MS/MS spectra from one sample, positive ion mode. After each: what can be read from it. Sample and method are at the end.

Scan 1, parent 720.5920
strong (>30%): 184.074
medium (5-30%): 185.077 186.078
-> [M+H]+ of PC O-32:0, C40H82NO7P (rule-based lipid annotation).
Peak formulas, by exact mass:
184.074 = C5H15NO4P+

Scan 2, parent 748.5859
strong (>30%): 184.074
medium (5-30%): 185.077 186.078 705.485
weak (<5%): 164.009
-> Level 3: PC 33:0 | C41H82NO8P | [M+H]+.
Peak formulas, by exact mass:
184.074 = C5H15NO4P+

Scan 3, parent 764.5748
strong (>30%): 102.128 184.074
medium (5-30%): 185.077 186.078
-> Unknown.

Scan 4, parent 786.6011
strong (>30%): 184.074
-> Composition C44H85NO8P+; not identified further. Likely class: Glycerophospholipids. (p = 1.00).
Peak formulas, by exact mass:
184.074 = C5H15NO4P+

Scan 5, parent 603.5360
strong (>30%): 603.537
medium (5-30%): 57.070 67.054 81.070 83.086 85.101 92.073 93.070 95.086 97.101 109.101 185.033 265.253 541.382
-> Composition C39H71O4+; not identified further. Likely class: Glycerolipids. (p = 0.92).
Peak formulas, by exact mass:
603.537 = C39H71O4+ precursor
265.253 = C18H33O+
109.101 = C8H13+
97.101 = C7H13+
95.086 = C7H11+
93.070 = C7H9+
85.101 = C6H13+
83.086 = C6H11+
81.070 = C6H9+
67.054 = C5H7+
57.070 = C4H9+

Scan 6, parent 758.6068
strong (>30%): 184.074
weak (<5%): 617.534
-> Composition C43H85NO7P+; not identified further. Likely class: Glycerophospholipids. (p = 0.98).
Peak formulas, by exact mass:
184.074 = C5H15NO4P+

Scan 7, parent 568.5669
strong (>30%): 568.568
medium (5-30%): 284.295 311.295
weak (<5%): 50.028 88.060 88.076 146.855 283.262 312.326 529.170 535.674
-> Composition C36H74NO3+; not identified further. Likely class: Fatty Acyls. (p = 0.99).
Peak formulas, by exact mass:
568.568 = C36H74NO3+ precursor
312.326 = C20H42NO+
311.295 = C20H39O2+
284.295 = C18H38NO+
283.262 = C18H35O2+

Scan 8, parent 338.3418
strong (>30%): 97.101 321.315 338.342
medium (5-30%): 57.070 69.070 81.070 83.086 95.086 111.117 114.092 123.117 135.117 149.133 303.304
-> C22H43NO, seen as [M+H]+: FA 22:1 amide. The chain is known only by its carbons and double bonds. Compound class: fatty acid amide.
Peak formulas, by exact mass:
338.342 = C22H44NO+ precursor
321.315 = C22H41O+ loss of NH3
303.304 = C22H39+ loss of H2O + NH3
149.133 = C11H17+
135.117 = C10H15+
123.117 = C9H15+
114.092 = C6H12NO+
111.117 = C8H15+
97.101 = C7H13+
95.086 = C7H11+
83.086 = C6H11+
81.070 = C6H9+
69.070 = C5H9+
57.070 = C4H9+

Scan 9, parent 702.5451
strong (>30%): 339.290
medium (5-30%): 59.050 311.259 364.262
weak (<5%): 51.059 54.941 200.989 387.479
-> C39H77NO7P+; most likely C39H76NO7P as [M+H]+. No structure assigned. Likely class: Glycerophospholipids. (p = 0.95).
Peak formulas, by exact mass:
364.262 = C18H39NO4P+
339.290 = C21H39O3+
311.259 = C19H35O3+
59.050 = C3H7O+

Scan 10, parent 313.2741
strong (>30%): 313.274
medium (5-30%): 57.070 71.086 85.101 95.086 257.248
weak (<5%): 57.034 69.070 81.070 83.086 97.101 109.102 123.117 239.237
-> Composition C19H37O3+; not identified further. Likely class: Glycerolipids. (p = 1.00).
Peak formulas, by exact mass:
313.274 = C19H37O3+ precursor
257.248 = C16H33O2+ loss of C3H4O
239.237 = C16H31O+ loss of C3H6O2
123.117 = C9H15+
109.102 = C8H13+
97.101 = C7H13+
95.086 = C7H11+
85.101 = C6H13+
83.086 = C6H11+
81.070 = C6H9+
71.086 = C5H11+
69.070 = C5H9+
57.070 = C4H9+
57.034 = C3H5O+

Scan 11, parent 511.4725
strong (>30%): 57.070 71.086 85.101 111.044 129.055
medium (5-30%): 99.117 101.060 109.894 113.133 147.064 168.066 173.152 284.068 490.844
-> Composition C32H63O4+; not identified further. Likely class: Fatty Acyls. (p = 0.98).
Peak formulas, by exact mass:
147.064 = C6H11O4+
129.055 = C6H9O3+
113.133 = C8H17+
111.044 = C6H7O2+
101.060 = C5H9O2+
99.117 = C7H15+
85.101 = C6H13+
71.086 = C5H11+
57.070 = C4H9+

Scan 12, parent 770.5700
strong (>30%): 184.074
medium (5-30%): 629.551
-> Composition C43H81NO8P+; not identified further. Likely class: Glycerophospholipids. (p = 0.99).
Peak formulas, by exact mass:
629.551 = C41H73O4+
184.074 = C5H15NO4P+

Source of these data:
Organism: Homo sapiens
MS platform: Thermo Q Exactive Orbitrap
Run details: extract: butanol-methanol 1:1; genotype: wild type control; material: prostate cancer cells; strain: 22Rv1; chromatography: Reversed phase; Acquity CSH C18 (100 x 2.1mm, 1.7um); condition: 22rv1_CTL
Project: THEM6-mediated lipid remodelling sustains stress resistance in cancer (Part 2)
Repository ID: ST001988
